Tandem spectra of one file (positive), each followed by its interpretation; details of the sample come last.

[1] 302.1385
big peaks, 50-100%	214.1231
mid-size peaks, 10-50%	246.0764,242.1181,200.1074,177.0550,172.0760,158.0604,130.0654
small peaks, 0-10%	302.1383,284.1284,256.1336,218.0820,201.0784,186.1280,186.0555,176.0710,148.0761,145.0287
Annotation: Ion C17H20NO4+, likely [M+H]+ of C17H19NO4; structure open. RT 656 s.
Fragment ions: m/z 130.0654 C9H8N+ | m/z 145.0287 C9H5O2+ | m/z 148.0761 C9H10NO+ | m/z 158.0604 C10H8NO+ | m/z 172.0760 C11H10NO+ | m/z 176.0710 C10H10NO2+ | m/z 177.0550 C10H9O3+ | m/z 186.0555 C11H8NO2+ | m/z 186.1280 C13H16N+ | m/z 200.1074 C13H14NO+ | m/z 214.1231 C14H16NO+ (C3H4O3 lost) | m/z 218.0820 C12H12NO3+ (C5H8O lost) | m/z 242.1181 C15H16NO2+ (C2H4O2 lost) | m/z 246.0764 C13H12NO4+ (C4H8 lost) | m/z 256.1336 C16H18NO2+ (CH2O2 lost) | m/z 284.1284 C17H18NO3+ (H2O lost) | m/z 302.1383 precursor

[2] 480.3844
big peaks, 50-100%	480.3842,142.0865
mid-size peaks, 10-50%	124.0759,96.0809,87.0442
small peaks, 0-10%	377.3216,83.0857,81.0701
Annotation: Precursor ion composition C32H50NO2+; no structure assigned. RT 697 s.
Fragment ions: m/z 81.0701 C6H9+ | m/z 83.0857 C6H11+ | m/z 87.0442 C4H7O2+ | m/z 96.0809 C6H10N+ | m/z 124.0759 C7H10NO+ | m/z 142.0865 C7H12NO2+ | m/z 377.3216 C28H41+ | m/z 480.3842 precursor

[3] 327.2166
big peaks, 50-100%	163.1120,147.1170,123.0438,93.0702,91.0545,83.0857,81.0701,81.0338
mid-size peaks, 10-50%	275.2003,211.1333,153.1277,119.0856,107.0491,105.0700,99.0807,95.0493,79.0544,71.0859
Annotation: Ion formula probably C18H31O5+. RT 672 s.
Fragment ions: m/z 71.0859 C5H11+ | m/z 79.0544 C6H7+ | m/z 81.0338 C5H5O+ | m/z 81.0701 C6H9+ | m/z 83.0857 C6H11+ | m/z 91.0545 C7H7+ | m/z 93.0702 C7H9+ | m/z 95.0493 C6H7O+ | m/z 99.0807 C6H11O+ | m/z 105.0700 C8H9+ | m/z 107.0491 C7H7O+ | m/z 119.0856 C9H11+ | m/z 123.0438 C7H7O2+ | m/z 147.1170 C11H15+ | m/z 153.1277 C10H17O+ | m/z 163.1120 C11H15O+ | m/z 211.1333 C12H19O3+

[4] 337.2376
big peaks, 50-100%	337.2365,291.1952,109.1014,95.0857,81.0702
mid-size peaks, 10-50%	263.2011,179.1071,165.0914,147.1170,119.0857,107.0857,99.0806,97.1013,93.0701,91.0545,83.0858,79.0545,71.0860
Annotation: Level 3: related to FA 18:3;O, with +C2H2O (+42.0106 Da). (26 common, 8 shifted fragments) Likely C20H32O4, observed as [M+H]+. The link is tentative. RT 729 s.
Fragment ions: m/z 71.0860 C5H11+ | m/z 79.0545 C6H7+ | m/z 81.0702 C6H9+ | m/z 83.0858 C6H11+ | m/z 91.0545 C7H7+ | m/z 93.0701 C7H9+ | m/z 95.0857 C7H11+ | m/z 97.1013 C7H13+ | m/z 99.0806 C6H11O+ | m/z 107.0857 C8H11+ | m/z 109.1014 C8H13+ | m/z 119.0857 C9H11+ | m/z 147.1170 C11H15+ | m/z 165.0914 C10H13O2+ | m/z 179.1071 C11H15O2+ | m/z 337.2365 precursor

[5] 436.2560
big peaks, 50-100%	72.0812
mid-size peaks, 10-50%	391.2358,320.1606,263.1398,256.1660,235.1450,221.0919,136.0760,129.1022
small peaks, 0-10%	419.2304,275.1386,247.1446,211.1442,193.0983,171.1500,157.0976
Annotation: Ion C21H34N5O5+, likely [M+NH4]+ of C21H30N4O5; structure open. RT 572 s.
Fragment ions: m/z 72.0812 C4H10N+ | m/z 129.1022 C6H13N2O+ | m/z 136.0760 C8H10NO+ | m/z 157.0976 C7H13N2O2+ | m/z 171.1500 C9H19N2O+ | m/z 211.1442 C11H19N2O2+ | m/z 221.0919 C11H13N2O3+ | m/z 235.1450 C13H19N2O2+ | m/z 256.1660 C12H22N3O3+ | m/z 263.1398 C14H19N2O3+ | m/z 320.1606 C16H22N3O4+ | m/z 391.2358 C20H31N4O4+ (CH3NO lost) | m/z 419.2304 C21H31N4O5+ (NH3 lost)
Possible structures for C21H30N4O5 [M+NH4]+ (probability): CC(C)C1NC(=O)CNC(=O)C(Cc2ccc(O)cc2)NC(=O)C(C(C)C)NC1=O (in silico) (17%) | CC(C)C1NC(=O)C(Cc2ccc(O)cc2)NC(=O)CNC(=O)C(C(C)C)NC1=O (in silico) (4%) | not listed (79%)

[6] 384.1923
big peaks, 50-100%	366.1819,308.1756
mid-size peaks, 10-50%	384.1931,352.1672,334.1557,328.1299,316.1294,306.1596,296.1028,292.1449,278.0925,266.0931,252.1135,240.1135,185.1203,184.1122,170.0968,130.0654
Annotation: Ion C21H26N3O4+, likely [M+H]+ of C21H25N3O4; structure open. RT 688 s.
Fragment ions: m/z 130.0654 C9H8N+ | m/z 170.0968 C12H12N+ | m/z 184.1122 C13H14N+ | m/z 185.1203 C13H15N+• | m/z 240.1135 C14H14N3O+ | m/z 252.1135 C15H14N3O+ | m/z 266.0931 C15H12N3O2+ | m/z 292.1449 C18H18N3O+ (C3H8O3 lost) | m/z 296.1028 C16H14N3O3+ (C5H12O lost) | m/z 306.1596 C19H20N3O+ (C2H6O3 lost) | m/z 308.1756 C19H22N3O+ (C2H4O3 lost) | m/z 316.1294 C16H18N3O4+ (C5H8 lost) | m/z 328.1299 C17H18N3O4+ (C4H8 lost) | m/z 334.1557 C20H20N3O2+ (CH6O2 lost) | m/z 352.1672 C20H22N3O3+ (CH4O lost) | m/z 366.1819 C21H24N3O3+ (H2O lost) | m/z 384.1931 precursor

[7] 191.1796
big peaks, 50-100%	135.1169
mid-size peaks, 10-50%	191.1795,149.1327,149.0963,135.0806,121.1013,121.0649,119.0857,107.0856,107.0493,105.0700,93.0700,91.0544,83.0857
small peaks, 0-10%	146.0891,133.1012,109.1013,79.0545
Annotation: Composition C14H23+; not identified further. RT 679 s.
Fragment ions: m/z 79.0545 C6H7+ | m/z 83.0857 C6H11+ | m/z 91.0544 C7H7+ | m/z 93.0700 C7H9+ (C7H14 lost) | m/z 105.0700 C8H9+ (C6H14 lost) | m/z 107.0856 C8H11+ (C6H12 lost) | m/z 109.1013 C8H13+ (C6H10 lost) | m/z 119.0857 C9H11+ (C5H12 lost) | m/z 121.1013 C9H13+ (C5H10 lost) | m/z 133.1012 C10H13+ (C4H10 lost) | m/z 135.1169 C10H15+ (C4H8 lost) | m/z 149.1327 C11H17+ (C3H6 lost) | m/z 191.1795 precursor

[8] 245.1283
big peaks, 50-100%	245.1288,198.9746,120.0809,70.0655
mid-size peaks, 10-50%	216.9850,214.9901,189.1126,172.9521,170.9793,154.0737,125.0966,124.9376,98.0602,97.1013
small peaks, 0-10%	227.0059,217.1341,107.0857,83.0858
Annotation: Ion C14H17N2O2+, likely [M+H]+ of C14H16N2O2; structure open. RT 535 s.
Fragment ions: m/z 70.0655 C4H8N+ | m/z 83.0858 C6H11+ | m/z 97.1013 C7H13+ | m/z 98.0602 C5H8NO+ | m/z 107.0857 C8H11+ | m/z 120.0809 C8H10N+ | m/z 125.0966 C8H13O+ | m/z 154.0737 C7H10N2O2+• | m/z 217.1341 C13H17N2O+ (CO lost) | m/z 245.1288 precursor
Possible structures (probability): cyclo(L-Phe-D-Pro), O=C1NC(Cc2ccccc2)C(=O)N2CCCC12 as [M+H]+ (38%) | Prolylyphenylalanine, O=C(O)C(Cc1ccccc1)NC(=O)C1CCCN1 as [M+H-H2O]+ (6%) | not listed (56%)

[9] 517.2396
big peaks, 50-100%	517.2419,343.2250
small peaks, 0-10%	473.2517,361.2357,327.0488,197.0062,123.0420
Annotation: Ion C26H38NaO9+, likely [M+Na]+ of C26H38O9; structure open. RT 770 s.
Fragment ions: m/z 123.0420 C5H8NaO2+ | m/z 197.0062 C6H6NaO6+ | m/z 343.2250 C20H32NaO3+ | m/z 361.2357 C20H34NaO4+ | m/z 473.2517 C25H38NaO7+ (CO2 lost) | m/z 517.2419 precursor

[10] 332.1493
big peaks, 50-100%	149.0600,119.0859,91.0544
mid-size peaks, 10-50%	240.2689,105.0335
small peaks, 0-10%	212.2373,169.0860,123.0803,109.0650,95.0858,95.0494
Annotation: Ion C18H22NO5+, likely [M+NH4]+ of C18H18O5; structure open. RT 699 s.
Fragment ions: m/z 91.0544 C7H7+ | m/z 95.0858 C7H11+ | m/z 105.0335 C7H5O+ | m/z 109.0650 C7H9O+ | m/z 119.0859 C9H11+ | m/z 149.0600 C9H9O2+ | m/z 169.0860 C9H13O3+
Possible structures for C18H18O5 [M+NH4]+ (probability): Diethylene glycol dibenzoate, O=C(OCCOCCOC(=O)c1ccccc1)c1ccccc1 (30%) | 2-phenyl-2-[(2-phenyl-1,3-dioxolan-2-yl)oxy]-1,3-dioxolane, c1ccc(C2(OC3(c4ccccc4)OCCO3)OCCO2)cc1 (4%) | not listed (66%)

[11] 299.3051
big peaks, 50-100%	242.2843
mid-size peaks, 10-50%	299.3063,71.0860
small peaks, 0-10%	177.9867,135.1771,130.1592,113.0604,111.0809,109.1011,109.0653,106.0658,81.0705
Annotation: Ion C18H39N2O+, likely [M+H]+ of C18H38N2O; structure open. RT 859 s.
Fragment ions: m/z 71.0860 C5H11+ | m/z 109.0653 C7H9O+ | m/z 130.1592 C8H20N+ | m/z 242.2843 C16H36N+ (C2H3NO lost) | m/z 299.3063 precursor
Possible structures for C18H38N2O [M+H]+ (probability): 2-amino-N,N-dioctylacetamide, CCCCCCCCN(CCCCCCCC)C(=O)CN (10%) | not listed (90%)

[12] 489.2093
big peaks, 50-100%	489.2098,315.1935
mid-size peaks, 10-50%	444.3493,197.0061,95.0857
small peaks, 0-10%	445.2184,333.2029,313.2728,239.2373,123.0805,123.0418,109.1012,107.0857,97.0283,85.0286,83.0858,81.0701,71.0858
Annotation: Ion C24H34NaO9+, likely [M+Na]+ of C24H34O9; structure open. RT 771 s.
Fragment ions: m/z 71.0858 C5H11+ | m/z 81.0701 C6H9+ | m/z 83.0858 C6H11+ | m/z 85.0286 C4H5O2+ | m/z 95.0857 C7H11+ | m/z 107.0857 C8H11+ | m/z 109.1012 C8H13+ | m/z 123.0805 C8H11O+ | m/z 197.0061 C6H6NaO6+ | m/z 315.1935 C18H28NaO3+ | m/z 333.2029 C18H30NaO4+ | m/z 445.2184 C23H34NaO7+ (CO2 lost) | m/z 489.2098 precursor

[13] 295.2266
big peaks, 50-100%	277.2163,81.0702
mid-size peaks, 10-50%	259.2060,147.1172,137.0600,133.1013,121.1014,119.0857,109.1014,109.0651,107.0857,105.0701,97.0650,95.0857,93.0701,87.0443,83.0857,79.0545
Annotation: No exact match. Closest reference: FA 18:2 ([M+H-H2O]+ 263.2369), shifted by +31.9898 (+O2). (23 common, 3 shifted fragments) That gives C18H31O3+. The formula is firmer than the structure. RT 655 s.
Fragment ions: m/z 79.0545 C6H7+ | m/z 81.0702 C6H9+ | m/z 83.0857 C6H11+ | m/z 93.0701 C7H9+ | m/z 95.0857 C7H11+ | m/z 97.0650 C6H9O+ | m/z 105.0701 C8H9+ | m/z 107.0857 C8H11+ | m/z 109.1014 C8H13+ | m/z 119.0857 C9H11+ | m/z 121.1014 C9H13+ | m/z 133.1013 C10H13+ | m/z 137.0600 C8H9O2+ | m/z 147.1172 C11H15+ | m/z 277.2163 C18H29O2+ (H2O lost)

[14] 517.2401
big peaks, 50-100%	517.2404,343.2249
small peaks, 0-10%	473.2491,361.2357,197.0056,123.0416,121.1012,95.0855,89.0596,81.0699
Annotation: Ion C26H38NaO9+, likely [M+Na]+ of C26H38O9; structure open. RT 793 s.
Fragment ions: m/z 81.0699 C6H9+ | m/z 95.0855 C7H11+ | m/z 123.0416 C5H8NaO2+ | m/z 197.0056 C6H6NaO6+ | m/z 343.2249 C20H32NaO3+ | m/z 361.2357 C20H34NaO4+ | m/z 517.2404 precursor

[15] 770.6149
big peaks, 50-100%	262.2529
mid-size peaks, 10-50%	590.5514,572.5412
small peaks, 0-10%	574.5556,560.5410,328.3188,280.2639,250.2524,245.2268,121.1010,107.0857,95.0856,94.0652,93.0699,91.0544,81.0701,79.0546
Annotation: Ion C44H84NO9+, likely [M+H]+ of C44H83NO9; structure open. RT 898 s.
Fragment ions: m/z 79.0546 C6H7+ | m/z 81.0701 C6H9+ | m/z 93.0699 C7H9+ | m/z 94.0652 C6H8N+ | m/z 95.0856 C7H11+ | m/z 107.0857 C8H11+ | m/z 121.1010 C9H13+ | m/z 245.2268 C18H29+ | m/z 250.2524 C17H32N+ | m/z 262.2529 C18H32N+ | m/z 280.2639 C18H34NO+ | m/z 560.5410 C37H70NO2+ | m/z 572.5412 C38H70NO2+ | m/z 574.5556 C38H72NO2+ | m/z 590.5514 C38H72NO3+

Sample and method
Instrument: Q Exactive
Study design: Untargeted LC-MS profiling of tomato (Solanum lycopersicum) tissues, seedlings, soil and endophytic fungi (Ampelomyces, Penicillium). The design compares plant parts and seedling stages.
This injection: method: Scherzo column, positive ESI, Q Exactive; run type: pooled QC
Dataset: Tomato Endophyte Positive Mode
